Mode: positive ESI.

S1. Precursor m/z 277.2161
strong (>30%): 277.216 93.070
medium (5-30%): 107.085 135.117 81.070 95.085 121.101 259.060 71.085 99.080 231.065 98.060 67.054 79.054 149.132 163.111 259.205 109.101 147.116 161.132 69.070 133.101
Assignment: The ion is C18H29O2+. (p = 1.00). tR 5.4 min.
Peaks: m/z 67.054 C5H7+ | m/z 69.070 C5H9+ | m/z 71.085 C5H11+ | m/z 79.054 C6H7+ | m/z 81.070 C6H9+ | m/z 93.070 C7H9+ | m/z 95.085 C7H11+ | m/z 99.080 C6H11O+ | m/z 107.085 C8H11+ | m/z 109.101 C8H13+ | m/z 121.101 C9H13+ | m/z 133.101 C10H13+ | m/z 135.117 C10H15+ | m/z 147.116 C11H15+ | m/z 149.132 C11H17+ | m/z 161.132 C12H17+ | m/z 163.111 C11H15O+ | m/z 259.205 C18H27O+ loss of H2O | m/z 277.216 C18H29O2+ precursor

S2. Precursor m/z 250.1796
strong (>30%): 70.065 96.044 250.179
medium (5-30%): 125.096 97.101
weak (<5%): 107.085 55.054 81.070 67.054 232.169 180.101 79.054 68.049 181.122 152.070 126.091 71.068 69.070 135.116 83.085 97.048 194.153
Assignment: The ion is C15H24NO2+. Class: Organooxygen compounds. (p = 1.00). tR 5.5 min.
Peaks: m/z 55.054 C4H7+ | m/z 67.054 C5H7+ | m/z 70.065 C4H8N+ | m/z 81.070 C6H9+ | m/z 96.044 C5H6NO+ | m/z 97.101 C7H13+ | m/z 107.085 C8H11+ | m/z 125.096 C8H13O+ | m/z 250.179 C15H24NO2+ precursor

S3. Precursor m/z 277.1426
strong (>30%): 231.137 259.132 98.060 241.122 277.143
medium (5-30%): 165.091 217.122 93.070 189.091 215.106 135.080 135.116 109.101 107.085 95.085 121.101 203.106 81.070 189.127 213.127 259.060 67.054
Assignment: The ion is C16H21O4+. (p = 0.99). tR 5.3 min.
Structure candidates, most likely first: 0.11 CC1=C(C)C(=O)C(CCC2(C)CCC(=O)O2)=C(C)C1=O as [M+H]+ | 0.07 CC(=CCC1=C(C)C(=O)C(C)=C(C)C1=O)CCC(=O)O as [M+H]+ | 0.06 Tocopheronic acid, CC1=C(C)C(=O)C(CCC(C)(O)CCC(=O)O)=C(C)C1=O as [M+H-H2O]+ | 0.76 not listed
Peaks: m/z 67.054 C5H7+ | m/z 81.070 C6H9+ | m/z 93.070 C7H9+ | m/z 95.085 C7H11+ | m/z 107.085 C8H11+ | m/z 109.101 C8H13+ | m/z 121.101 C9H13+ | m/z 135.080 C9H11O+ | m/z 135.116 C10H15+ | m/z 165.091 C10H13O2+ | m/z 189.091 C12H13O2+ loss of C4H8O2 | m/z 189.127 C13H17O+ loss of C3H4O3 | m/z 203.106 C13H15O2+ loss of C3H6O2 | m/z 213.127 C15H17O+ loss of CH2O2 + H2O | m/z 215.106 C14H15O2+ loss of C2H6O2 | m/z 217.122 C14H17O2+ loss of C2H4O2 | m/z 231.137 C15H19O2+ loss of CH2O2 | m/z 241.122 C16H17O2+ loss of 2 H2O | m/z 259.132 C16H19O3+ loss of H2O | m/z 277.143 C16H21O4+ precursor

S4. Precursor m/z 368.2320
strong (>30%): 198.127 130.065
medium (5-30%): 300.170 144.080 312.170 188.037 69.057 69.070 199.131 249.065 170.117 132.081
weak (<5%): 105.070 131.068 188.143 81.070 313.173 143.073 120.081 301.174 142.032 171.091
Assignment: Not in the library, but it fragments like Tryprostatin B (CC(C)=CCc1[nH]c2ccccc2c1CC1NC(=O)C2CCCN2C1=O) offset by +16.0313 = +CH4. So [M+H]+ of C22H29N3O2. The scaffold is a hypothesis. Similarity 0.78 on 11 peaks. tR 5.3 min.
Peaks: m/z 69.070 C5H9+ | m/z 130.065 C9H8N+ | m/z 171.091 C11H11N2+ | m/z 198.127 C14H16N+ | m/z 300.170 C17H22N3O2+ loss of C5H8 | m/z 312.170 C18H22N3O2+ loss of C4H8

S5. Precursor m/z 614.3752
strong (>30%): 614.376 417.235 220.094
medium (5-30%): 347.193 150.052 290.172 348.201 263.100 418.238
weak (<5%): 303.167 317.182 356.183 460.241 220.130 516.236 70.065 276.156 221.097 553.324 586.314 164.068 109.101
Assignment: No annotation. tR 5.4 min.

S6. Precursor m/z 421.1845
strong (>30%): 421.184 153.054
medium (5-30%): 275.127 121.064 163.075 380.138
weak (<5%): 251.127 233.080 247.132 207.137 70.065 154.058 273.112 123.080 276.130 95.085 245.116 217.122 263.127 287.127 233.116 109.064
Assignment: Likely formula C22H28O8 ([M+H]+, ion C22H29O8+). (p = 0.99). tR 5.3 min.
Structure candidates for C22H28O8 [M+H]+, most likely first: 0.14 Emerone A, Cc1oc(=O)c2c(c1C)OC1(C)C(O)C(=O)C3(O)C(C)(C)C(=O)CC3(O)C(C)C1C2 | 0.09 Aspertetranone C, Cc1oc(=O)c2c(c1C)OC1(C)C(C2)C(C)C2(O)CC(=O)C(C)(C)C(=O)C2(O)C1O | 0.77 not listed
Peaks: m/z 95.085 C7H11+ | m/z 109.064 C7H9O+ | m/z 121.064 C8H9O+ | m/z 123.080 C8H11O+ | m/z 153.054 C8H9O3+ | m/z 163.075 C10H11O2+ | m/z 207.137 C13H19O2+ | m/z 217.122 C14H17O2+ | m/z 233.080 C13H13O4+ | m/z 233.116 C14H17O3+ | m/z 245.116 C15H17O3+ | m/z 247.132 C15H19O3+ | m/z 251.127 C14H19O4+ | m/z 263.127 C15H19O4+ | m/z 273.112 C16H17O4+ | m/z 275.127 C16H19O4+ | m/z 287.127 C17H19O4+ | m/z 421.184 C22H29O8+ precursor

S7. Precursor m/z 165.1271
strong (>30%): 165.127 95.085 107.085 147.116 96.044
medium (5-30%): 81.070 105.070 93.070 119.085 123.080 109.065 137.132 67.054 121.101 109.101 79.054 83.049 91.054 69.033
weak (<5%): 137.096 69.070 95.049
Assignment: The ion is C11H17O+. Class: Organooxygen compounds. (p = 1.00). tR 5.4 min.
Peaks: m/z 67.054 C5H7+ loss of C6H10O | m/z 69.033 C4H5O+ loss of C7H12 | m/z 69.070 C5H9+ loss of C6H8O | m/z 79.054 C6H7+ loss of C5H10O | m/z 81.070 C6H9+ loss of C5H8O | m/z 83.049 C5H7O+ loss of C6H10 | m/z 91.054 C7H7+ loss of C4H10O | m/z 93.070 C7H9+ loss of C4H8O | m/z 95.049 C6H7O+ loss of C5H10 | m/z 95.085 C7H11+ loss of C4H6O | m/z 105.070 C8H9+ loss of C3H8O | m/z 107.085 C8H11+ loss of C3H6O | m/z 109.065 C7H9O+ loss of C4H8 | m/z 109.101 C8H13+ loss of C3H4O | m/z 119.085 C9H11+ loss of C2H6O | m/z 121.101 C9H13+ loss of C2H4O | m/z 123.080 C8H11O+ loss of C3H6 | m/z 137.096 C9H13O+ loss of C2H4 | m/z 137.132 C10H17+ loss of CO | m/z 147.116 C11H15+ loss of H2O | m/z 165.127 C11H17O+ precursor

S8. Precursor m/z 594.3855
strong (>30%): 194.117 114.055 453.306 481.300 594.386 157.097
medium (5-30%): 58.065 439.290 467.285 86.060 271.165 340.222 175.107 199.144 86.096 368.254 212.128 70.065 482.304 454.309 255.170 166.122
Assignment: Likely formula C30H51N5O7 ([M+H]+, ion C30H52N5O7+). Class: Peptidomimetics. (p = 0.97). tR 5.5 min.
Structure candidates for C30H51N5O7 [M+H]+, most likely first: 0.10 Destruxin B, CCC(C)C1N=C(O)C2CCCN2C(=O)C(CC(C)C)OC(=O)CCN=C(O)C(C)N(C)C(=O)C(C(C)C)N(C)C1=O | 0.05 Bursaphelocide-B, CCC(C)C1N=C(O)C2CCCN2C(=O)C(C(C)CC)OC(=O)CCN=C(O)C(C)N(C)C(=O)C(C(C)C)N(C)C1=O | 0.85 not listed
Peaks: m/z 58.065 C3H8N+ | m/z 70.065 C4H8N+ | m/z 86.060 C4H8NO+ | m/z 86.096 C5H12N+ | m/z 114.055 C5H8NO2+ | m/z 157.097 C7H13N2O2+ | m/z 166.122 C10H16NO+ | m/z 175.107 C7H15N2O3+ | m/z 194.117 C11H16NO2+ | m/z 199.144 C10H19N2O2+ | m/z 212.128 C11H18NO3+ | m/z 255.170 C13H23N2O3+ | m/z 271.165 C13H23N2O4+ | m/z 340.222 C17H30N3O4+ | m/z 368.254 C19H34N3O4+ | m/z 439.290 C22H39N4O5+ | m/z 453.306 C23H41N4O5+ | m/z 467.285 C23H39N4O6+ | m/z 481.300 C24H41N4O6+ | m/z 594.386 C30H52N5O7+ precursor

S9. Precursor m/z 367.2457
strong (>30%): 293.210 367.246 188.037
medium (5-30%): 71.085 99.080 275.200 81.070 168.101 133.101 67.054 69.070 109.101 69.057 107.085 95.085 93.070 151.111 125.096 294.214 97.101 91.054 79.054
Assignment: The ion is C21H35O5+. (p = 0.96). tR 5.2 min.
Peaks: m/z 67.054 C5H7+ | m/z 69.070 C5H9+ | m/z 71.085 C5H11+ | m/z 79.054 C6H7+ | m/z 81.070 C6H9+ | m/z 91.054 C7H7+ | m/z 93.070 C7H9+ | m/z 95.085 C7H11+ | m/z 97.101 C7H13+ | m/z 99.080 C6H11O+ | m/z 107.085 C8H11+ | m/z 109.101 C8H13+ | m/z 125.096 C8H13O+ | m/z 133.101 C10H13+ | m/z 151.111 C10H15O+ | m/z 275.200 C18H27O2+ loss of C3H8O3 | m/z 293.210 C18H29O3+ loss of C3H6O2 | m/z 367.246 C21H35O5+ precursor

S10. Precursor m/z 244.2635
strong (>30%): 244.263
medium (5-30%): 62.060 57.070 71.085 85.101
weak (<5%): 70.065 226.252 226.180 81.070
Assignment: Likely formula C15H33NO ([M+H]+, ion C15H34NO+). (p = 0.99). tR 5.5 min.
Structure candidates for C15H33NO [M+H]+, most likely first: 0.16 2-(tridecan-2-ylamino)ethanol, CCCCCCCCCCCC(C)NCCO | 0.84 not listed
Peaks: m/z 57.070 C4H9+ | m/z 62.060 C2H8NO+ | m/z 70.065 C4H8N+ | m/z 71.085 C5H11+ | m/z 85.101 C6H13+ | m/z 244.263 C15H34NO+ precursor

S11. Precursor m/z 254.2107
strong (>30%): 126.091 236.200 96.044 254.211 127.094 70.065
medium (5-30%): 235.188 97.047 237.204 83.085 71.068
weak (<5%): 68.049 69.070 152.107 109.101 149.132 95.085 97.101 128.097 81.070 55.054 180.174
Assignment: The ion is C15H28NO2+. (p = 1.00). tR 5.7 min.
Peaks: m/z 68.049 C4H6N+ | m/z 69.070 C5H9+ | m/z 70.065 C4H8N+ | m/z 83.085 C6H11+ | m/z 96.044 C5H6NO+ | m/z 126.091 C7H12NO+ | m/z 236.200 C15H26NO+ loss of H2O | m/z 254.211 C15H28NO2+ precursor

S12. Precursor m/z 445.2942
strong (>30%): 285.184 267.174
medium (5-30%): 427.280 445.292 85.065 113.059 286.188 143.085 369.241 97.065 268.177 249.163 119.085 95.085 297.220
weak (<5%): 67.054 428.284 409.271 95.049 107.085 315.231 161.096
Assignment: The ion is C27H41O5+. Class: Steroids and steroid derivatives. (p = 1.00). tR 5.5 min.
Peaks: m/z 67.054 C5H7+ | m/z 85.065 C5H9O+ | m/z 95.049 C6H7O+ | m/z 95.085 C7H11+ | m/z 97.065 C6H9O+ | m/z 113.059 C6H9O2+ | m/z 119.085 C9H11+ | m/z 143.085 C11H11+ | m/z 267.174 C19H23O+ | m/z 285.184 C19H25O2+ | m/z 297.220 C21H29O+ | m/z 369.241 C24H33O3+ loss of C3H8O2 | m/z 445.292 C27H41O5+ precursor

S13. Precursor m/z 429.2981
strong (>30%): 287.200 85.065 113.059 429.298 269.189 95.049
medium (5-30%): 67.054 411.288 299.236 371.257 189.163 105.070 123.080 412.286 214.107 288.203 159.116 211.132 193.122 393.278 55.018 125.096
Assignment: The ion is C27H41O4+. (p = 1.00). tR 5.2 min.
Peaks: m/z 55.018 C3H3O+ | m/z 67.054 C5H7+ | m/z 85.065 C5H9O+ | m/z 95.049 C6H7O+ | m/z 105.070 C8H9+ | m/z 113.059 C6H9O2+ | m/z 123.080 C8H11O+ | m/z 125.096 C8H13O+ | m/z 159.116 C12H15+ | m/z 189.163 C14H21+ | m/z 193.122 C12H17O2+ | m/z 211.132 C12H19O3+ | m/z 269.189 C19H25O+ | m/z 287.200 C19H27O2+ | m/z 299.236 C21H31O+ | m/z 371.257 C24H35O3+ loss of C3H6O | m/z 393.278 C27H37O2+ loss of 2 H2O | m/z 411.288 C27H39O3+ loss of H2O | m/z 429.298 C27H41O4+ precursor

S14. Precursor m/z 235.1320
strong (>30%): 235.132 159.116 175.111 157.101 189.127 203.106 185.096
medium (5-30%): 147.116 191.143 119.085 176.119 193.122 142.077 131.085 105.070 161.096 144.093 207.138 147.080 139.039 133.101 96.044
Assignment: Level 4: C14H19O3+. tR 5.6 min.
Peaks: m/z 105.070 C8H9+ | m/z 119.085 C9H11+ | m/z 131.085 C10H11+ | m/z 133.101 C10H13+ | m/z 139.039 C7H7O3+ loss of C7H12 | m/z 142.077 C11H10+• | m/z 144.093 C11H12+• | m/z 147.080 C10H11O+ loss of C4H8O2 | m/z 147.116 C11H15+ loss of C3H4O3 | m/z 157.101 C12H13+ loss of C2H6O3 | m/z 159.116 C12H15+ loss of C2H4O3 | m/z 161.096 C11H13O+ loss of C3H6O2 | m/z 175.111 C12H15O+ loss of C2H4O2 | m/z 176.119 C12H16O+• | m/z 185.096 C13H13O+ loss of CH6O2 | m/z 189.127 C13H17O+ loss of CH2O2 | m/z 191.143 C13H19O+ loss of CO2 | m/z 193.122 C12H17O2+ loss of C2H2O | m/z 203.106 C13H15O2+ loss of CH4O | m/z 207.138 C13H19O2+ loss of CO | m/z 235.132 C14H19O3+ precursor

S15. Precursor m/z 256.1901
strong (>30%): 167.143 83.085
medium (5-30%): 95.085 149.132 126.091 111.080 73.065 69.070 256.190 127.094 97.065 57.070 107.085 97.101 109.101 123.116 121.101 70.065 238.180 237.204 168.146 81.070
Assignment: The ion is C14H26NO3+. (p = 1.00). tR 5.3 min.
Peaks: m/z 57.070 C4H9+ | m/z 69.070 C5H9+ | m/z 70.065 C4H8N+ | m/z 73.065 C4H9O+ | m/z 81.070 C6H9+ | m/z 83.085 C6H11+ | m/z 95.085 C7H11+ | m/z 97.065 C6H9O+ | m/z 97.101 C7H13+ | m/z 107.085 C8H11+ | m/z 109.101 C8H13+ | m/z 111.080 C7H11O+ | m/z 121.101 C9H13+ | m/z 123.116 C9H15+ | m/z 126.091 C7H12NO+ | m/z 149.132 C11H17+ | m/z 167.143 C11H19O+ loss of C3H7NO2 | m/z 238.180 C14H24NO2+ loss of H2O | m/z 256.190 C14H26NO3+ precursor

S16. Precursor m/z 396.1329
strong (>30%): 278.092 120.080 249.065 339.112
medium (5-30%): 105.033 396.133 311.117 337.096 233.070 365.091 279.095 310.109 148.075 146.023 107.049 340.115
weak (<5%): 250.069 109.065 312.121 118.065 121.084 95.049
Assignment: [M+H]+ of 6'-methyl-3-phenylspiro[oxirane-2,7'-quinazolino[3,2-a][1,4]benzodiazepine]-5',13'-dione (C24H17N3O3); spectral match. CN1C(=O)c2ccccc2-n2c(nc3ccccc3c2=O)C12OC2c1ccccc1. Belongs to Organoheterocyclic compounds > Pyrimidodiazepines. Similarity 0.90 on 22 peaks. tR 5.3 min.
Peaks: m/z 105.033 C7H5O+ benzoyl | m/z 107.049 C7H7O+ | m/z 118.065 C8H8N+ | m/z 120.080 C8H10N+ | m/z 148.075 C9H10NO+ | m/z 233.070 C15H9N2O+ | m/z 249.065 C15H9N2O2+ | m/z 278.092 C16H12N3O2+ | m/z 311.117 C21H15N2O+ loss of C3H3NO2 | m/z 337.096 C22H13N2O2+ loss of C2H5NO | m/z 339.112 C22H15N2O2+ loss of C2H3NO | m/z 365.091 C23H13N2O3+ loss of CH5N | m/z 396.133 C24H18N3O3+ precursor

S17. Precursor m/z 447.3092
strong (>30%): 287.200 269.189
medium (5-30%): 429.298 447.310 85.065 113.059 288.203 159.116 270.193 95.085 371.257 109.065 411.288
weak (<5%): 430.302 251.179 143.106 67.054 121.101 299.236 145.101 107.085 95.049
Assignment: The ion is C27H43O5+. Class: Steroids and steroid derivatives. (p = 1.00). tR 5.6 min.
Peaks: m/z 85.065 C5H9O+ | m/z 95.085 C7H11+ | m/z 109.065 C7H9O+ | m/z 113.059 C6H9O2+ | m/z 159.116 C12H15+ | m/z 269.189 C19H25O+ | m/z 287.200 C19H27O2+ | m/z 371.257 C24H35O3+ loss of C3H8O2 | m/z 411.288 C27H39O3+ loss of 2 H2O | m/z 429.298 C27H41O4+ loss of H2O | m/z 447.310 C27H43O5+ precursor

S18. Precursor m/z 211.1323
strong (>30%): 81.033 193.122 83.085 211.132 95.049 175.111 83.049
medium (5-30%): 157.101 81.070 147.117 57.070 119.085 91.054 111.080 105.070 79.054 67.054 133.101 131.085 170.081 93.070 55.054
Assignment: The ion is C12H19O3+. (p = 1.00). tR 5.5 min.
Peaks: m/z 55.054 C4H7+ | m/z 57.070 C4H9+ | m/z 67.054 C5H7+ | m/z 79.054 C6H7+ | m/z 81.033 C5H5O+ | m/z 81.070 C6H9+ | m/z 83.049 C5H7O+ | m/z 83.085 C6H11+ | m/z 91.054 C7H7+ | m/z 93.070 C7H9+ | m/z 95.049 C6H7O+ | m/z 105.070 C8H9+ | m/z 111.080 C7H11O+ | m/z 119.085 C9H11+ loss of C3H8O3 | m/z 131.085 C10H11+ loss of C2H8O3 | m/z 133.101 C10H13+ loss of C2H6O3 | m/z 147.117 C11H15+ loss of CH2O2 + H2O | m/z 157.101 C12H13+ loss of 3 H2O | m/z 175.111 C12H15O+ loss of 2 H2O | m/z 193.122 C12H17O2+ loss of H2O | m/z 211.132 C12H19O3+ precursor

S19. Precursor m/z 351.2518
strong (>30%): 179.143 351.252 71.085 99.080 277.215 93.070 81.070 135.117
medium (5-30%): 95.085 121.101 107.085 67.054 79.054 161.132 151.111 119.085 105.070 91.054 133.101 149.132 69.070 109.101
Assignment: The ion is C21H35O4+. (p = 1.00). tR 5.5 min.
Peaks: m/z 67.054 C5H7+ | m/z 69.070 C5H9+ | m/z 71.085 C5H11+ | m/z 79.054 C6H7+ | m/z 81.070 C6H9+ | m/z 91.054 C7H7+ | m/z 93.070 C7H9+ | m/z 95.085 C7H11+ | m/z 99.080 C6H11O+ | m/z 105.070 C8H9+ | m/z 107.085 C8H11+ | m/z 109.101 C8H13+ | m/z 119.085 C9H11+ | m/z 121.101 C9H13+ | m/z 133.101 C10H13+ | m/z 135.117 C10H15+ | m/z 149.132 C11H17+ | m/z 151.111 C10H15O+ | m/z 161.132 C12H17+ | m/z 179.143 C12H19O+ | m/z 277.215 C18H29O2+ loss of C3H6O2 | m/z 351.252 C21H35O4+ precursor

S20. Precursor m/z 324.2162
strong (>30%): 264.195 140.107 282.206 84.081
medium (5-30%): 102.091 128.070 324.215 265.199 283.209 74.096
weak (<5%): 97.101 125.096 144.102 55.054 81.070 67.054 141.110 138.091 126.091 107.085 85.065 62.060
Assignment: Likely formula C18H29NO4 ([M+H]+, ion C18H30NO4+). Class: Pyrrolidines. (p = 0.96). tR 5.7 min.
Structure candidates for C18H29NO4 [M+H]+, most likely first: 0.17 CC=CCCCCC(=O)C(C)C(=O)N1CCCC1COC(C)=O (in silico) | 0.83 not listed
Peaks: m/z 74.096 C4H12N+ | m/z 84.081 C5H10N+ | m/z 97.101 C7H13+ | m/z 102.091 C5H12NO+ | m/z 128.070 C6H10NO2+ | m/z 140.107 C8H14NO+ | m/z 264.195 C16H26NO2+ loss of C2H4O2 | m/z 282.206 C16H28NO3+ loss of C2H2O | m/z 324.215 C18H30NO4+ precursor

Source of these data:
Species named by the depositors: Alternaria
Acquired on: Q Exactive
Run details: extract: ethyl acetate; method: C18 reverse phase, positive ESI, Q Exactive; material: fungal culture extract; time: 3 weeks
Study: Chemical and Genetic Fungal Diversity
